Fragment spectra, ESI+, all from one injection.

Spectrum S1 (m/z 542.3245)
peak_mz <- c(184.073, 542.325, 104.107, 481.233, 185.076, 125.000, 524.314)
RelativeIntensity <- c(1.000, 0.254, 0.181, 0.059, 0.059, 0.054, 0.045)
annotation <- c("C5H15NO4P+", "C28H49NO7P+ precursor", "C5H14NO+", NA, NA, "C2H6O4P+", "C28H47NO6P+ (H2O lost)")
Result: LPC 20:5, C28H48NO7P, [M+H]+; lysophosphatidylcholine by its class-specific fragments. It comes off at 6.5 min.

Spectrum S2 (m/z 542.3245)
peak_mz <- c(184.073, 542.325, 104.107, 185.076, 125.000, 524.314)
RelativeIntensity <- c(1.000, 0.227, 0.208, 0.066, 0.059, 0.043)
annotation <- c("C5H15NO4P+", "C28H49NO7P+ precursor", "C5H14NO+", NA, "C2H6O4P+", "C28H47NO6P+ (H2O lost)")
Result: Level 3: LPC 20:5 | C28H48NO7P | [M+H]+. It comes off at 6.5 min.

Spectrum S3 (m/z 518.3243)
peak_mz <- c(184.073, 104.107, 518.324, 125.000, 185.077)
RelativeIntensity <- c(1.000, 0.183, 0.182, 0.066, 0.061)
annotation <- c("C5H15NO4P+", "C5H14NO+", "C26H49NO7P+ precursor", "C2H6O4P+", NA)
Result: LPC 18:3, C26H48NO7P, [M+H]+; lysophosphatidylcholine by its class-specific fragments. It comes off at 6.5 min.

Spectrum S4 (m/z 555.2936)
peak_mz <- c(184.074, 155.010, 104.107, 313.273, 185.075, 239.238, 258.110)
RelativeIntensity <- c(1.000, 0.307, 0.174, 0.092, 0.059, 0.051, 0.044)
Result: No confident match or formula. It comes off at 6.8 min.

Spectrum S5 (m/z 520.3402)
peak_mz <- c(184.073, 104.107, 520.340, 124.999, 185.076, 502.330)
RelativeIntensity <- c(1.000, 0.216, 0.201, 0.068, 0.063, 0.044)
annotation <- c("C5H15NO4P+", "C5H14NO+", "C26H51NO7P+ precursor", "C2H6O4P+", NA, "C26H49NO6P+ (H2O lost)")
Result: Level 3: LPC 18:2 | C26H50NO7P | [M+H]+. It comes off at 6.8 min.

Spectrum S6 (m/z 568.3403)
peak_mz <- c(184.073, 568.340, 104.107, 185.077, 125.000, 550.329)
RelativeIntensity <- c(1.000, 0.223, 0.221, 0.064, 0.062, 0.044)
annotation <- c("C5H15NO4P+", "C30H51NO7P+ precursor", "C5H14NO+", NA, "C2H6O4P+", "C30H49NO6P+ (H2O lost)")
Result: lysophosphatidylcholine; LPC 22:6; C30H50NO7P; [M+H]+. Double-bond position and branching are not determined. It comes off at 6.8 min.

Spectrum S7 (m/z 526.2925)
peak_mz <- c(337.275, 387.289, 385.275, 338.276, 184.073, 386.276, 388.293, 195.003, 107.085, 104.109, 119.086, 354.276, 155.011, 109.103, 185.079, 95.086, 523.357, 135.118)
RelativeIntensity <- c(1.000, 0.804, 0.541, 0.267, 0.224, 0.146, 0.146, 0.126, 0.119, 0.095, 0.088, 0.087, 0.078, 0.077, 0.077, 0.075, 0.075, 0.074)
annotation <- c(NA, "C25H39O3+", "C25H37O3+", NA, "C5H15NO4P+", NA, NA, NA, "C8H11+", NA, "C9H11+", NA, NA, NA, NA, "C7H11+", NA, NA)
Result: Ion formula C27H45NO7P+; adduct and structure open. It comes off at 6.9 min.

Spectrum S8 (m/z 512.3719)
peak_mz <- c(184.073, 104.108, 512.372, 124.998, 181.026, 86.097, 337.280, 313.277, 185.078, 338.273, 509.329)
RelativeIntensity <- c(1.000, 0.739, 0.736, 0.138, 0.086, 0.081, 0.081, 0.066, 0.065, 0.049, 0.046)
annotation <- c("C5H15NO4P+", "C5H14NO+", "C25H55NO7P+ precursor", NA, "C5H10O5P+", "C5H12N+", NA, NA, NA, NA, NA)
Result: Likely formula C25H54NO7P ([M+H]+, ion C25H55NO7P+). Class: Glycerophospholipids. It comes off at 7.0 min.
Chance of each structure for C25H54NO7P [M+H]+: 1-O-(2-methoxyhexadecyl)-glycerol-3-phosphocholine, CCCCCCCCCCCCCCC(COCC(O)COP(=O)([O-])OCC[N+](C)(C)C)OC, p=47%; none of these, p=53%

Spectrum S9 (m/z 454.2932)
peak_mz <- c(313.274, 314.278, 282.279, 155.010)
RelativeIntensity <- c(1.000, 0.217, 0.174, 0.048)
annotation <- c("C19H37O3+", NA, "C18H36NO+", "C3H8O5P+")
Result: Level 3: LPE 16:0 | C21H44NO7P | [M+H]+. The spectrum gives chain length, not branching or attachment site. It comes off at 7.0 min.

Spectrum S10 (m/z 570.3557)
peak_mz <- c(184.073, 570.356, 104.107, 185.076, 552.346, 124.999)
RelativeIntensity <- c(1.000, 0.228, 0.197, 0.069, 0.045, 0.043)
annotation <- c("C5H15NO4P+", "C30H53NO7P+ precursor", "C5H14NO+", NA, "C30H51NO6P+ (H2O lost)", "C2H6O4P+")
Result: [M+H]+ of LPC 22:5, C30H52NO7P (rule-based lipid annotation). The chain is known only by its carbons and double bonds. It comes off at 7.0 min.

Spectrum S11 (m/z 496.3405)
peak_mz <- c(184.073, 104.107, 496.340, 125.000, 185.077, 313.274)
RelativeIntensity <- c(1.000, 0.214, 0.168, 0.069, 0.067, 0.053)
annotation <- c("C5H15NO4P+", "C5H14NO+", "C24H51NO7P+ precursor", "C2H6O4P+", NA, "C19H37O3+")
Result: Level 3: LPC 16:0 | C24H50NO7P | [M+H]+. The spectrum gives chain length, not branching or attachment site. It comes off at 7.0 min.

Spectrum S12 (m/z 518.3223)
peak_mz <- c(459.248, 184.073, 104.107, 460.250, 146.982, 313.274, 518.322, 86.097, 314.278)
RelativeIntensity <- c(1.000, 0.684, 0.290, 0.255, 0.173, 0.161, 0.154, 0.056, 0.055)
annotation <- c("C21H41NaO7P+ (C3H9N lost)", NA, "C5H14NO+", NA, "C2H5NaO4P+", "C19H37O3+", NA, "C5H12N+", NA)
Result: Tentative: LPC 16:0 (C24H50NO7P, [M+Na]+). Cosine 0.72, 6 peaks. It comes off at 7.0 min.

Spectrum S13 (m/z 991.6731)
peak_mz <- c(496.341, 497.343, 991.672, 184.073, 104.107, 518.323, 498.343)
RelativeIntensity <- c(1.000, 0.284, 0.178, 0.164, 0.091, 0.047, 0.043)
annotation <- c(NA, NA, "C48H101N2O14P2+ precursor", "C5H15NO4P+", "C5H14NO+", "C26H49NO7P+", NA)
Result: Ion formula C48H101N2O14P2+; adduct and structure open. Class: Glycerophospholipids. It comes off at 7.0 min.

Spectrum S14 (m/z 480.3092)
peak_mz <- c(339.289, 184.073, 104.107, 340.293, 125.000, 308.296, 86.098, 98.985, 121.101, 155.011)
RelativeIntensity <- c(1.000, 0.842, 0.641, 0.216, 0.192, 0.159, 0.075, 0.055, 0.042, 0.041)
annotation <- c("C21H39O3+", "C5H15NO4P+", "C5H14NO+", NA, "C2H6O4P+", "C20H38NO+", NA, "H4O4P+", "C9H13+", "C3H8O5P+")
Result: Ion formula C23H47NO7P+; adduct and structure open. It comes off at 7.1 min.

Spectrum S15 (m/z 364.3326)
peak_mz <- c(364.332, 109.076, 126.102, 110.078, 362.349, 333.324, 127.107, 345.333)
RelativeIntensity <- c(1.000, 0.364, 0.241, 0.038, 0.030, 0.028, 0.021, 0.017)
annotation <- c("C22H42N3O+ precursor", "C6H9N2+", "C6H12N3+", NA, NA, NA, NA, NA)
Result: Likely formula C22H41N3O ([M+H]+, ion C22H42N3O+). It comes off at 7.2 min.
Chance of each structure for C22H41N3O [M+H]+: CCCCCCCCCCCCCCCC(=O)NCCc1cncn1C (in silico), p=10%; CCCCCCCCCCCCCCCC(=O)N(C)CCc1c[nH]cn1 (in silico), p=3%; none of these, p=87%

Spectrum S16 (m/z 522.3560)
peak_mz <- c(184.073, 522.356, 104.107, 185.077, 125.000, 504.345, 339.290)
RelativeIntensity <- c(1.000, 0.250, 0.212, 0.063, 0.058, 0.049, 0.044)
annotation <- c("C5H15NO4P+", "C26H53NO7P+ precursor", "C5H14NO+", NA, "C2H6O4P+", "C26H51NO6P+ (H2O lost)", "C21H39O3+")
Result: lysophosphatidylcholine; LPC 18:1; C26H52NO7P; [M+H]+. The chain is known only by its carbons and double bonds. It comes off at 7.2 min.

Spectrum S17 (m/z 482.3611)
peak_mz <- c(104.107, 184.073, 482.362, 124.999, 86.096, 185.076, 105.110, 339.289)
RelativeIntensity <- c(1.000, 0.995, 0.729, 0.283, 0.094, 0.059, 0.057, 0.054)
annotation <- c("C5H14NO+", "C5H15NO4P+", "C24H53NO6P+ precursor", "C2H6O4P+", "C5H12N+", NA, NA, NA)
Result: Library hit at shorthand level: LPC O-16:0 | C24H52NO6P | [M+H]+. The spectrum gives chain length, not branching or attachment site. Compound class: ether lysophosphatidylcholine. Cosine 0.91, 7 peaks. It comes off at 7.2 min.

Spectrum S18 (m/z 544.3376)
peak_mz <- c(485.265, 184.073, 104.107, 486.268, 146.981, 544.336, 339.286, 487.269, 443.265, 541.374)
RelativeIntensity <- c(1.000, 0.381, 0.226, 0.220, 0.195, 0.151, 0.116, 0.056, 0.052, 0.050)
annotation <- c("C23H43NaO7P+ (C3H9N lost)", NA, "C5H14NO+", NA, "C2H5NaO4P+", "C26H52NNaO7P+ precursor", "C19H40NaO3+", NA, NA, NA)
Result: Likely formula C26H52NO7P ([M+Na]+, ion C26H52NNaO7P+). Class: Glycerophospholipids. It comes off at 7.2 min.

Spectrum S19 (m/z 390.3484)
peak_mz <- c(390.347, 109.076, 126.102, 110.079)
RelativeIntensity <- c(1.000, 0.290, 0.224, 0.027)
annotation <- c("C24H44N3O+ precursor", "C6H9N2+", "C6H12N3+", NA)
Result: Likely formula C24H43N3O ([M+H]+, ion C24H44N3O+). It comes off at 7.3 min.

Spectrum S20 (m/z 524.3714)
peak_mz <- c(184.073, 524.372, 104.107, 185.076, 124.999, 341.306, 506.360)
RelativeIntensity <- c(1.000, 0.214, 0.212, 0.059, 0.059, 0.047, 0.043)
annotation <- c("C5H15NO4P+", "C26H55NO7P+ precursor", "C5H14NO+", NA, "C2H6O4P+", "C21H41O3+", "C26H53NO6P+ (H2O lost)")
Result: Lipid: LPC 18:0 (C26H54NO7P, [M+H]+). The spectrum gives chain length, not branching or attachment site. It comes off at 7.7 min.

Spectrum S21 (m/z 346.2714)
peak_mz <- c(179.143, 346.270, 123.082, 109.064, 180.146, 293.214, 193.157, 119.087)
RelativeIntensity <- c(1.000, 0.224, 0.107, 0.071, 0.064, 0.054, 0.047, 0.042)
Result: No confident match or formula. It comes off at 7.7 min.

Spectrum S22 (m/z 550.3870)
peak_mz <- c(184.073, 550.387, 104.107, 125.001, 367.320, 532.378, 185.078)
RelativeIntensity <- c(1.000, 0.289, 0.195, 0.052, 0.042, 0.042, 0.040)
annotation <- c("C5H15NO4P+", "C28H57NO7P+ precursor", "C5H14NO+", NA, "C23H43O3+", NA, NA)
Result: Lipid: LPC 20:1 (C28H56NO7P, [M+H]+). The chain is known only by its carbons and double bonds. It comes off at 7.8 min.

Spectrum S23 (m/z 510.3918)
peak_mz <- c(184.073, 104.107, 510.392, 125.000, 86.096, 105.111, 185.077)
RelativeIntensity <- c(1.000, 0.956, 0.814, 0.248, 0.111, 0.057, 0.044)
annotation <- c("C5H15NO4P+", "C5H14NO+", "C26H57NO6P+ precursor", "C2H6O4P+", "C5H12N+", NA, NA)
Result: C26H56NO6P, seen as [M+H]+: LPC O-18:0. The spectrum gives chain length, not branching or attachment site. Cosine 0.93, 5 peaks. It comes off at 7.9 min.

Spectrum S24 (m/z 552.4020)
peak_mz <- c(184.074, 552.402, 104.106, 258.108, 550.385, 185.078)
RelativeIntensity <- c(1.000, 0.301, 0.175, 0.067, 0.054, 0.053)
annotation <- c("C5H15NO4P+", "C28H59NO7P+ precursor", "C5H14NO+", NA, NA, NA)
Result: Fragments are those of a lysophosphatidylcholine. Mass fits LPC 20:0, C28H58NO7P, as [M+H]+. It comes off at 7.9 min.

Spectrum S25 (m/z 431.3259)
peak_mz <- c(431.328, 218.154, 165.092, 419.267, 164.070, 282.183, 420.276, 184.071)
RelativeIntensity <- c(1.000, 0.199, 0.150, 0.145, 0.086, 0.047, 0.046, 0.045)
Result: No annotation. It comes off at 8.4 min.

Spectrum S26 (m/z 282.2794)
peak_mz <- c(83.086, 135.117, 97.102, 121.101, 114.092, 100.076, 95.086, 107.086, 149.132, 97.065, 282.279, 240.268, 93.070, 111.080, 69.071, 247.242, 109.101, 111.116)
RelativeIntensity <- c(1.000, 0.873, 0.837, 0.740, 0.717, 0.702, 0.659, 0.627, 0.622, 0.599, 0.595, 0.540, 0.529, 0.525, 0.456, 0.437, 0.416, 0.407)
annotation <- c("C6H11+", "C10H15+", "C7H13+", "C9H13+", "C6H12NO+", "C5H10NO+", "C7H11+", "C8H11+", "C11H17+", "C6H9O+", "C18H36NO+ precursor", "C16H34N+ (C2H2O lost)", "C7H9+", "C7H11O+", "C5H9+", "C18H31+ (H2O + NH3 lost)", "C8H13+", "C8H15+")
Result: Ion formula C18H36NO+; adduct and structure open. Class: Fatty Acyls. It comes off at 8.5 min.

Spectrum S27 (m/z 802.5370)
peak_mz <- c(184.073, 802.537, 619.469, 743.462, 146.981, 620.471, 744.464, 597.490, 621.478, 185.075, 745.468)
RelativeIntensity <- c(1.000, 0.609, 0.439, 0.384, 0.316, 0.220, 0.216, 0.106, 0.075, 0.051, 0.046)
annotation <- c(NA, "C44H78NNaO8P+ precursor", NA, "C41H69NaO8P+ (C3H9N lost)", "C2H5NaO4P+", NA, NA, NA, NA, NA, NA)
Result: Ion formula C44H78NNaO8P+; adduct and structure open. It comes off at 9.1 min.

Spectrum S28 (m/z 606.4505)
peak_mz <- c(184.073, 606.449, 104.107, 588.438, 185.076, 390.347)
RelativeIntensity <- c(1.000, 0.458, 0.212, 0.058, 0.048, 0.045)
annotation <- c("C5H15NO4P+", "C32H65NO7P+ precursor", "C5H14NO+", "C32H63NO6P+ (H2O lost)", NA, NA)
Result: Lipid: LPC 24:1 (C32H64NO7P, [M+H]+). The chain is known only by its carbons and double bonds. It comes off at 9.1 min.

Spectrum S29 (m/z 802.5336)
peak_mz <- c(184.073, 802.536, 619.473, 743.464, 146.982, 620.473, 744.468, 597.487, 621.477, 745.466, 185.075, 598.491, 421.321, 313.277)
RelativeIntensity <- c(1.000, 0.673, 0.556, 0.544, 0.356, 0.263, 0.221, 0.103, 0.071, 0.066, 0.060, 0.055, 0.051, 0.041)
annotation <- c(NA, "C44H78NNaO8P+ precursor", "C41H63O4+", "C41H69NaO8P+ (C3H9N lost)", "C2H5NaO4P+", NA, NA, NA, NA, NA, NA, "C33H70NNaO4P+", NA, NA)
Result: Ion formula C44H78NNaO8P+; adduct and structure open. It comes off at 9.1 min.

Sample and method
Source given for the study: food metagenome
Instrument: maXis
Method: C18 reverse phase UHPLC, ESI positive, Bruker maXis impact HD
Extract: ethanol-water (19:1)
Material: Fish_based_zoo
Food category: food_source_complex
Setting: solid material, frozen
Study: GFOP - Food - Beverage - Data set 1
